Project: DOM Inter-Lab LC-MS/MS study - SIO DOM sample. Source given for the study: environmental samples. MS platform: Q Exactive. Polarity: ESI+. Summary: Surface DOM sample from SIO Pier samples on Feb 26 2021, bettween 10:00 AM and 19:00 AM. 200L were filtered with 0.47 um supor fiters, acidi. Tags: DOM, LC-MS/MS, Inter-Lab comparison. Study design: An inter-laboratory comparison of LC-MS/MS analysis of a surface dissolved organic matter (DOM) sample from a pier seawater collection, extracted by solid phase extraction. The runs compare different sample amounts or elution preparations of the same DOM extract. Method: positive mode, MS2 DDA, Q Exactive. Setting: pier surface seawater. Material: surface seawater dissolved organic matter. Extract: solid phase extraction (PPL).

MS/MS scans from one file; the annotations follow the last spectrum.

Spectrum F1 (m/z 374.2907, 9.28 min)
big peaks [>40%] | 81.0700 [C6H9+], 95.0858 [C7H11+], 109.1014 [C8H13+], 123.1169 [C9H15+], 140.0374, 261.2214 [C18H29O+ (loss of C2H11NO4)], 279.2318 [C18H31O2+ (loss of C2H9NO3)], 289.2161 [C19H29O2+ (loss of CH11NO3)], 293.2474 [C19H33O2+ (loss of CH7NO3)], 307.2268 [C19H31O3+ (loss of CH9NO2)], 339.2536 [C20H35O4+ (loss of H2O + NH3)]
mid-size peaks [10-40%] | 67.0543 [C5H7+], 69.0699 [C5H9+], 83.0856 [C6H11+], 93.0701 [C7H9+], 97.0651 [C6H9O+], 97.1014 [C7H13+], 99.0445 [C5H7O2+], 107.0858 [C8H11+], 109.0649 [C7H9O+], 111.0444 [C6H7O2+], 111.0806 [C7H11O+], 113.0599 [C6H9O2+], 121.1013, 123.0806, 125.0959 [C8H13O+], 133.1011 [C10H13+], 135.1168 [C10H15+], 137.0961 [C9H13O+], 137.1325 [C10H17+], 147.1168 [C11H15+], 149.1325 [C11H17+], 161.1324 [C12H17+], 165.1275 [C11H17O+], 243.2115 [C18H27+ (loss of C2H13NO5)], 325.2375 [C19H33O4+ (loss of CH7NO)]
Spectrum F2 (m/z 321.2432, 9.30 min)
big peaks [>40%] | 81.0699 [C6H9+], 95.0858 [C7H11+], 109.1014 [C8H13+], 121.1012, 123.0806, 123.1169 [C9H15+ (loss of C11H18O3)], 303.2323 [C20H31O2+ (loss of H2O)], 321.2429 [precursor]
mid-size peaks [10-40%] | 57.0702, 67.0543 [C5H7+], 69.0699 [C5H9+], 83.0855 [C6H11+], 85.0648 [C5H9O+], 93.0701 [C7H9+], 97.0287, 97.0651 [C6H9O+], 97.1015 [C7H13+], 107.0858 [C8H11+], 109.0651 [C7H9O+], 111.0808 [C7H11O+], 113.0600, 119.0856 [C9H11+], 125.0959 [C8H13O+ (loss of C12H20O2)], 133.1010 [C10H13+ (loss of C10H20O3)], 135.1167 [C10H15+ (loss of C10H18O3)], 137.0960 [C9H13O+ (loss of C11H20O2)], 137.1323 [C10H17+ (loss of C10H16O3)], 147.1168 [C11H15+ (loss of C9H18O3)], 149.1324 [C11H17+ (loss of C9H16O3)], 161.1325 [C12H17+ (loss of C8H16O3)], 163.1116 [C11H15O+ (loss of C9H18O2)], 177.1268 [C12H17O+ (loss of C8H16O2)], 187.1476 [C14H19+ (loss of C6H14O3)], 219.1379, 275.2364, 303.1959
Spectrum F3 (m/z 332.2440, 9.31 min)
big peaks [>40%] | 269.1747 [C15H25O4+ (loss of C2H9NO)]
mid-size peaks [10-40%] | 91.0530, 95.0843, 111.0427, 169.0859 [C9H13O3+ (loss of C8H21NO2)], 195.1741 [C13H23O+ (loss of C4H11NO4)], 223.1695 [C14H23O2+ (loss of C3H11NO3)], 251.1640 [C15H23O3+ (loss of C2H11NO2)], 283.1908 [C16H27O4+ (loss of CH7NO)]
small peaks [<10%] | 69.0686, 81.0686, 83.0842, 93.0687, 97.0636, 99.0428, 101.0586, 107.0843, 109.0635, 109.0999, 113.0584, 115.0740, 121.0997, 123.0805, 123.1167 [C9H15+], 125.0959, 153.0911, 157.1230 [C9H17O2+ (loss of C8H17NO3)], 163.1484, 167.1067 [C10H15O2+ (loss of C7H19NO3)], 173.1326, 177.1633 [C13H21+ (loss of C4H13NO5)], 187.1474, 209.1176, 233.1532, 240.2688, 297.1338
Spectrum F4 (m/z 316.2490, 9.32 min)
big peaks [>40%] | 249.1851 [C16H25O2+ (loss of CH9NO2)]
mid-size peaks [10-40%] | 88.0759, 106.0865, 203.1794 [C15H23+ (loss of C2H11NO4)], 221.1902 [C15H25O+ (loss of C2H9NO3)], 267.1958 [C16H27O3+ (loss of CH7NO)], 285.2063 [C16H29O4+ (loss of CH5N)]
small peaks [<10%] | 57.0707, 69.0706 [C5H9+], 81.0700 [C6H9+], 83.0857 [C6H11+], 95.0858 [C7H11+], 97.1015, 109.1016 [C8H13+], 111.0442, 121.1014, 123.1170, 133.1011, 147.1168 [C11H15+ (loss of C6H19NO4)], 151.1117 [C10H15O+ (loss of C7H19NO3)], 213.1636, 231.1747 [C16H23O+ (loss of CH11NO3)], 239.2010 [C15H27O2+ (loss of C2H7NO2)], 255.2320, 281.2113 [C17H29O3+ (loss of H2O + NH3)], 299.2227 [C17H31O4+ (loss of NH3)]
Spectrum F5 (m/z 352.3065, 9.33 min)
big peaks [>40%] | 89.0599, 335.2794 [C18H39O5+ (loss of NH3)]
mid-size peaks [10-40%] | 57.0701 [C4H9+], 71.0856 [C5H11+], 85.1013 [C6H13+], 133.0859, 195.1225 [C8H19O5+ (loss of C10H23N)]
small peaks [<10%] | 73.0649, 83.0857, 107.0705 [C4H11O3+], 151.0966 [C6H15O4+], 177.1120, 229.2165
Spectrum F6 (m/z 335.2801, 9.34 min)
big peaks [>40%] | 89.0598
mid-size peaks [10-40%] | 57.0701 [C4H9+], 71.0855 [C5H11+], 85.1013 [C6H13+], 133.0858, 195.1225 [C8H19O5+ (loss of C10H20)]
small peaks [<10%] | 69.0698, 73.0648, 81.0699, 83.0856 [C6H11+], 95.0858 [C7H11+], 107.0705 [C4H11O3+], 109.1014 [C8H13+], 121.1013, 123.0804, 151.0965, 177.1122, 317.2109, 335.2803 [precursor]
Spectrum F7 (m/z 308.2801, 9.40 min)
big peaks [>40%] | 89.0598, 151.0965 [C6H15O4+ (loss of C10H23N)]
mid-size peaks [10-40%] | 57.0701 [C4H9+], 71.0855 [C5H11+], 85.1013 [C6H13+], 133.0858, 291.2532 [C16H35O4+ (loss of NH3)]
small peaks [<10%] | 98.9845, 107.0705 [C4H11O3+]
Spectrum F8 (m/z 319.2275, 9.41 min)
big peaks [>40%] | 319.2268 [precursor]
mid-size peaks [10-40%] | 55.0545 [C4H7+], 57.0702 [C4H9+], 69.0698 [C5H9+], 81.0700 [C6H9+], 83.0854 [C6H11+], 93.0701 [C7H9+], 95.0857 [C7H11+], 97.0652 [C6H9O+], 107.0858 [C8H11+], 109.0649 [C7H9O+], 109.1014 [C8H13+], 119.0856 [C9H11+], 121.1013, 123.0805, 123.1170 [C9H15+ (loss of C11H16O3)], 133.1012 [C10H13+ (loss of C10H18O3)], 135.1166 [C10H15+ (loss of C10H16O3)], 137.0960 [C9H13O+ (loss of C11H18O2)], 147.1167 [C11H15+ (loss of C9H16O3)], 149.0967 [C10H13O+ (loss of C10H18O2)], 149.1324 [C11H17+ (loss of C9H14O3)], 159.1172 [C12H15+ (loss of C8H16O3)], 161.1324 [C12H17+ (loss of C8H14O3)], 191.1426 [C13H19O+ (loss of C7H12O2)], 261.1852 [C17H25O2+ (loss of C3H6O)], 263.2010 [C17H27O2+ (loss of C3H4O)], 273.2207 [C19H29O+ (loss of CH2O2)], 287.1638, 291.2318 [C19H31O2+ (loss of CO)], 301.2162 [C20H29O2+ (loss of H2O)]
small peaks [<10%] | 57.0337 [C3H5O+], 99.0443 [C5H7O2+], 111.0808 [C7H11O+], 179.1062 [C11H15O2+ (loss of C9H16O)], 213.1837
Spectrum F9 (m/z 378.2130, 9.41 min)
big peaks [>40%] | 57.0337 [C3H5O+], 85.0649 [C5H9O+], 95.0859 [C7H11+], 97.0651 [C6H9O+], 99.0443 [C5H7O2+], 101.0599 [C5H9O2+], 111.0808 [C7H11O+], 113.0598 [C6H9O2+], 123.0804
mid-size peaks [10-40%] | 55.0545 [C4H7+], 59.0494 [C3H7O+], 67.0543 [C5H7+], 69.0335 [C4H5O+], 69.0699 [C5H9+], 71.0491 [C4H7O+], 73.0649 [C4H9O+], 81.0699 [C6H9+], 83.0492 [C5H7O+], 83.0855 [C6H11+], 85.0285 [C4H5O2+], 93.0700 [C7H9+], 99.0808 [C6H11O+], 107.0858 [C8H11+], 109.0650 [C7H9O+], 109.1013 [C8H13+], 111.0443 [C6H7O2+], 115.0754 [C6H11O2+], 121.1013, 123.1170 [C9H15+], 125.0596 [C7H9O2+], 133.1012 [C10H13+], 135.1170 [C10H15+], 137.0959 [C9H13O+], 139.0754 [C8H11O2+], 141.0907 [C8H13O2+], 378.2121 [precursor]
Spectrum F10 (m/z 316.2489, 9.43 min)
big peaks [>40%] | 249.1849 [C16H25O2+ (loss of CH9NO2)], 285.2060 [C16H29O4+ (loss of CH5N)]
mid-size peaks [10-40%] | 57.0701 [C4H9+], 69.0699 [C5H9+], 81.0699 [C6H9+], 83.0857 [C6H11+], 88.0758, 95.0857 [C7H11+], 106.0865, 109.1013 [C8H13+], 111.0443 [C6H7O2+], 113.0601 [C6H9O2+], 121.1013, 123.1172 [C9H15+ (loss of C8H19NO4)], 133.1009 [C10H13+ (loss of C7H21NO4)], 147.1170 [C11H15+ (loss of C6H19NO4)], 203.1794 [C15H23+ (loss of C2H11NO4)], 221.1900 [C15H25O+ (loss of C2H9NO3)], 231.1746 [C16H23O+ (loss of CH11NO3)], 267.1957 [C16H27O3+ (loss of CH7NO)], 281.2109 [C17H29O3+ (loss of H2O + NH3)], 299.2218 [C17H31O4+ (loss of NH3)]
small peaks [<10%] | 71.0492 [C4H7O+], 71.0855 [C5H11+], 97.0650 [C6H9O+], 97.1014 [C7H13+], 99.0443 [C5H7O2+], 107.0856 [C8H11+], 109.0653 [C7H9O+], 111.0810 [C7H11O+], 123.0804, 149.1324 [C11H17+ (loss of C6H17NO4)], 165.1273 [C11H17O+ (loss of C6H17NO3)], 193.1223, 263.2007 [C17H27O2+ (loss of 2 H2O + NH3)], 281.1385
Spectrum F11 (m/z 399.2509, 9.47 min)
big peaks [>40%] | 57.0701 [C4H9+], 101.0964 [C6H13O+], 199.0726 [C6H16O5P+], 299.1616 [C12H28O6P+ (loss of C6H12O)]
mid-size peaks [10-40%] | 55.0545 [C4H7+], 83.0856 [C6H11+], 98.9844 [H4O4P+], 143.0103 [C2H8O5P+], 399.2502 [precursor]
small peaks [<10%] | 59.0493 [C3H7O+], 124.9998 [C2H6O4P+], 243.0991
Spectrum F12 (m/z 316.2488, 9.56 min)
big peaks [>40%] | 249.1849 [C16H25O2+ (loss of CH9NO2)], 285.2061 [C16H29O4+ (loss of CH5N)]
mid-size peaks [10-40%] | 81.0701 [C6H9+], 83.0857 [C6H11+], 88.0758, 95.0857 [C7H11+], 106.0866, 121.1012, 147.1167 [C11H15+ (loss of C6H19NO4)], 203.1792 [C15H23+ (loss of C2H11NO4)], 221.1905 [C15H25O+ (loss of C2H9NO3)], 267.1961 [C16H27O3+ (loss of CH7NO)], 281.2115 [C17H29O3+ (loss of H2O + NH3)]
small peaks [<10%] | 57.0702 [C4H9+], 67.0543 [C5H7+], 69.0699 [C5H9+], 71.0856 [C5H11+], 93.0701 [C7H9+], 97.0650 [C6H9O+], 97.1014 [C7H13+], 107.0859 [C8H11+], 109.0652 [C7H9O+], 109.1015 [C8H13+], 111.0443 [C6H7O2+], 113.0599 [C6H9O2+], 119.0856 [C9H11+ (loss of C8H23NO4)], 123.0804, 123.1169 [C9H15+ (loss of C8H19NO4)], 133.1012 [C10H13+ (loss of C7H21NO4)], 135.1170 [C10H15+ (loss of C7H19NO4)], 137.0960 [C9H13O+ (loss of C8H21NO3)], 213.1648 [C16H21+ (loss of CH13NO4)], 231.1739 [C16H23O+ (loss of CH11NO3)], 281.1377, 299.1505, 299.2240
Spectrum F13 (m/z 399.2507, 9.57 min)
big peaks [>40%] | 57.0701 [C4H9+], 101.0964 [C6H13O+], 199.0727 [C6H16O5P+], 299.1619 [C12H28O6P+ (loss of C6H12O)]
mid-size peaks [10-40%] | 55.0545 [C4H7+], 83.0856 [C6H11+], 98.9844 [H4O4P+], 143.0104 [C2H8O5P+], 399.2505 [precursor]
small peaks [<10%] | 59.0493 [C3H7O+], 124.9998 [C2H6O4P+], 243.0988
Spectrum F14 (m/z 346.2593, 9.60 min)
big peaks [>40%] | 283.1903 [C16H27O4+ (loss of C2H9NO)]
mid-size peaks [10-40%] | 111.0442 [C6H7O2+], 209.1899 [C14H25O+ (loss of C4H11NO4)], 237.1850 [C15H25O2+ (loss of C3H11NO3)], 265.1797 [C16H25O3+ (loss of C2H11NO2)], 297.2064 [C17H29O4+ (loss of CH7NO)]
small peaks [<10%] | 81.0700 [C6H9+], 83.0856, 95.0857 [C7H11+], 97.0651, 99.0443, 107.0857 [C8H11+], 109.1014 [C8H13+], 121.1012, 135.1167, 191.1792, 201.1635, 219.1745, 247.1694 [C16H23O2+ (loss of C2H13NO3)]
Spectrum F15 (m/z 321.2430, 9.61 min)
big peaks [>40%] | 81.0699 [C6H9+], 95.0857 [C7H11+], 109.1014 [C8H13+], 121.1012, 123.0806, 123.1170 [C9H15+ (loss of C11H18O3)], 303.2319 [C20H31O2+ (loss of H2O)], 321.2426 [precursor]
mid-size peaks [10-40%] | 55.0546 [C4H7+], 67.0543 [C5H7+], 69.0699 [C5H9+], 71.0857 [C5H11+], 83.0856 [C6H11+], 85.0647 [C5H9O+], 93.0702 [C7H9+], 97.0650 [C6H9O+], 97.1014 [C7H13+], 107.0858 [C8H11+], 109.0651 [C7H9O+], 111.0805 [C7H11O+], 113.0597 [C6H9O2+], 119.0858 [C9H11+], 125.0598 [C7H9O2+ (loss of C13H24O)], 125.0960 [C8H13O+ (loss of C12H20O2)], 133.1012 [C10H13+ (loss of C10H20O3)], 135.0803 [C9H11O+ (loss of C11H22O2)], 135.1168 [C10H15+ (loss of C10H18O3)], 137.0961 [C9H13O+ (loss of C11H20O2)], 137.1325 [C10H17+ (loss of C10H16O3)], 147.1168 [C11H15+ (loss of C9H18O3)], 149.0961 [C10H13O+ (loss of C10H20O2)], 149.1322 [C11H17+ (loss of C9H16O3)], 159.1169 [C12H15+ (loss of C8H18O3)], 161.1326 [C12H17+ (loss of C8H16O3)], 163.1120 [C11H15O+ (loss of C9H18O2)], 275.2374 [C19H31O+ (loss of CH2O2)]
Spectrum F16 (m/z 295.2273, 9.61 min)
big peaks [>40%] | 57.0701 [C4H9+], 69.0699 [C5H9+], 95.0858 [C7H11+], 109.1014 [C8H13+ (loss of C10H18O3)], 123.0806, 277.2164 [C18H29O2+ (loss of H2O)], 295.2285 [precursor]
mid-size peaks [10-40%] | 55.0544 [C4H7+], 67.0542 [C5H7+], 81.0700 [C6H9+], 83.0857 [C6H11+], 85.0649 [C5H9O+], 93.0701 [C7H9+], 97.0651 [C6H9O+ (loss of C12H22O2)], 97.1015 [C7H13+ (loss of C11H18O3)], 99.0443 [C5H7O2+ (loss of C13H24O)], 107.0858 [C8H11+ (loss of C10H20O3)], 109.0650 [C7H9O+ (loss of C11H22O2)], 111.0808 [C7H11O+ (loss of C11H20O2)], 111.1169 [C8H15+ (loss of C10H16O3)], 113.0598 [C6H9O2+ (loss of C12H22O)], 119.0856 [C9H11+ (loss of C9H20O3)], 121.1013, 123.1169 [C9H15+ (loss of C9H16O3)], 125.0961 [C8H13O+ (loss of C10H18O2)], 133.1013 [C10H13+ (loss of C8H18O3)], 135.1165 [C10H15+ (loss of C8H16O3)], 137.0960 [C9H13O+ (loss of C9H18O2)], 147.1167 [C11H15+ (loss of C7H16O3)], 149.1325 [C11H17+ (loss of C7H14O3)], 151.1120 [C10H15O+ (loss of C8H16O2)], 159.1169 [C12H15+ (loss of C6H16O3)], 161.1323 [C12H17+ (loss of C6H14O3)], 239.1640 [C14H23O3+ (loss of C4H8)], 263.1656, 263.2017 [C17H27O2+ (loss of CH4O)]
Spectrum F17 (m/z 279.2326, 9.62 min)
big peaks [>40%] | 95.0858 [C7H11+ (loss of C11H20O2)], 109.1013 [C8H13+ (loss of C10H18O2)], 279.2320 [precursor]
mid-size peaks [10-40%] | 57.0701 [C4H9+], 67.0543 [C5H7+], 69.0699 [C5H9+], 71.0857 [C5H11+], 81.0699 [C6H9+ (loss of C12H22O2)], 83.0856 [C6H11+ (loss of C12H20O2)], 93.0704 [C7H9+ (loss of C11H22O2)], 97.0650 [C6H9O+ (loss of C12H22O)], 99.0807 [C6H11O+ (loss of C12H20O)], 105.0700 [C8H9+ (loss of C10H22O2)], 107.0858 [C8H11+ (loss of C10H20O2)], 109.0650 [C7H9O+ (loss of C11H22O)], 111.0808 [C7H11O+ (loss of C11H20O)], 119.0858 [C9H11+ (loss of C9H20O2)], 121.1012, 123.0804, 123.1169 [C9H15+ (loss of C9H16O2)], 125.0965 [C8H13O+ (loss of C10H18O)], 133.1009 [C10H13+ (loss of C8H18O2)], 135.1168 [C10H15+ (loss of C8H16O2)], 137.0956 [C9H13O+ (loss of C9H18O)], 145.1008 [C11H13+ (loss of C7H18O2)], 147.1172 [C11H15+ (loss of C7H16O2)], 149.0233, 149.0966 [C10H13O+ (loss of C8H18O)], 149.1326 [C11H17+ (loss of C7H14O2)], 159.1170, 161.1322 [C12H17+ (loss of C6H14O2)], 163.1118 [C11H15O+ (loss of C7H16O)], 247.1337, 247.1701, 261.1852, 261.2209 [C18H29O+ (loss of H2O)]
Spectrum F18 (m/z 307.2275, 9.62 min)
big peaks [>40%] | 85.0285 [C4H5O2+], 95.0857 [C7H11+], 109.1014 [C8H13+ (loss of C11H18O3)], 307.2268 [precursor]
mid-size peaks [10-40%] | 55.0545 [C4H7+], 57.0701 [C4H9+], 67.0543 [C5H7+], 69.0699 [C5H9+], 81.0700 [C6H9+], 83.0857 [C6H11+], 85.0649 [C5H9O+], 93.0701 [C7H9+], 97.0651 [C6H9O+], 97.1014 [C7H13+], 107.0858 [C8H11+], 109.0649 [C7H9O+ (loss of C12H22O2)], 111.0809 [C7H11O+ (loss of C12H20O2)], 119.0855 [C9H11+ (loss of C10H20O3)], 121.1013, 123.0804, 123.1168 [C9H15+ (loss of C10H16O3)], 125.0599 [C7H9O2+ (loss of C12H22O)], 133.1010 [C10H13+ (loss of C9H18O3)], 135.1167 [C10H15+ (loss of C9H16O3)], 137.0958 [C9H13O+ (loss of C10H18O2)], 145.1012 [C11H13+ (loss of C8H18O3)], 147.1170 [C11H15+ (loss of C8H16O3)], 149.1324 [C11H17+ (loss of C8H14O3)], 151.0752 [C9H11O2+ (loss of C10H20O)], 159.1164 [C12H15+ (loss of C7H16O3)], 163.1116 [C11H15O+ (loss of C8H16O2)], 271.1694, 289.2165 [C19H29O2+ (loss of H2O)]
small peaks [<10%] | 99.0807 [C6H11O+], 125.0961 [C8H13O+ (loss of C11H18O2)], 275.2003 [C18H27O2+ (loss of CH4O)]

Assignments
F1 (374.2907): Ion C20H40NO5+, likely [M+NH4]+ of C20H36O5; structure open.
F2 (321.2432): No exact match. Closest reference: FA 18:3;O2 ([M+H-H2O]+ 293.2111), shifted by +28.0313 (+C2H4). That gives C20H33O3+. Treat the relationship as a lead only.
F3 (332.2440): Ion C17H34NO5+, likely [M+NH4]+ of C17H30O5; structure open.
F4 (316.2490): Ion formula C17H34NO4+; adduct and structure open.
F5 (352.3065): Ion C18H42NO5+, likely [M+NH4]+ of C18H38O5; structure open. Likely class: Organooxygen compounds.
Candidates for C18H38O5 [M+NH4]+, with the chance of each: 2-[2-[2-(2-decoxyethoxy)ethoxy]ethoxy]ethanol, CCCCCCCCCCOCCOCCOCCOCCO 37%; 2-[2-[2-[2-(8-methylnonoxy)ethoxy]ethoxy]ethoxy]ethanol, CC(C)CCCCCCCOCCOCCOCCOCCO 5%; other 58%
F6 (335.2801): Ion formula C18H39O5+; adduct and structure open. Likely class: Organooxygen compounds.
F7 (308.2801): Ion C16H38NO4+, likely [M+NH4]+ of C16H34O4; structure open. Likely class: Organooxygen compounds.
Candidates for C16H34O4 [M+NH4]+, with the chance of each: 2-[2-(2-decoxyethoxy)ethoxy]ethanol, CCCCCCCCCCOCCOCCOCCO 49%; 2-[2-[2-(8-methylnonoxy)ethoxy]ethoxy]ethanol, CC(C)CCCCCCCOCCOCCOCCO 14%; 2-[2-[2-(3-methylnonoxy)ethoxy]ethoxy]ethanol, CCCCCCC(C)CCOCCOCCOCCO 6%; 2-[2-[2-(7-methylnonoxy)ethoxy]ethoxy]ethanol, CCC(C)CCCCCCOCCOCCOCCO 4%; other 27%
F8 (319.2275): Ion formula C20H31O3+; adduct and structure open.
Candidates for C20H30O3 [M+H]+, with the chance of each: Steviol, C=C1CC23CCC4C(C)(C(=O)O)CCCC4(C)C2CCC1(O)C3 44%; other 56%
F9 (378.2130): Ion formula C17H32NO8+; adduct and structure open.
Candidates for C17H28O8 [M+NH4]+, with the chance of each: C(OCC(COCC1CO1)(COCC1CO1)COCC1CO1)C1CO1 23%; other 77%
F10 (316.2489): Ion formula C17H34NO4+; adduct and structure open.
F11 (399.2509): Ion formula C18H40O7P+; adduct and structure open. Likely class: Organic phosphoric acids and derivatives.
F12 (316.2488): Ion formula C17H34NO4+; adduct and structure open.
F13 (399.2507): Ion formula C18H40O7P+; adduct and structure open. Likely class: Organic phosphoric acids and derivatives.
F14 (346.2593): Ion C18H36NO5+, likely [M+NH4]+ of C18H32O5; structure open.
F15 (321.2430): Ion formula C20H33O3+; adduct and structure open.
F16 (295.2273): Ion formula C18H31O3+; adduct and structure open.
F17 (279.2326): Ion formula C18H31O2+; adduct and structure open. Likely class: Fatty Acyls.
F18 (307.2275): Ion formula C19H31O3+; adduct and structure open.
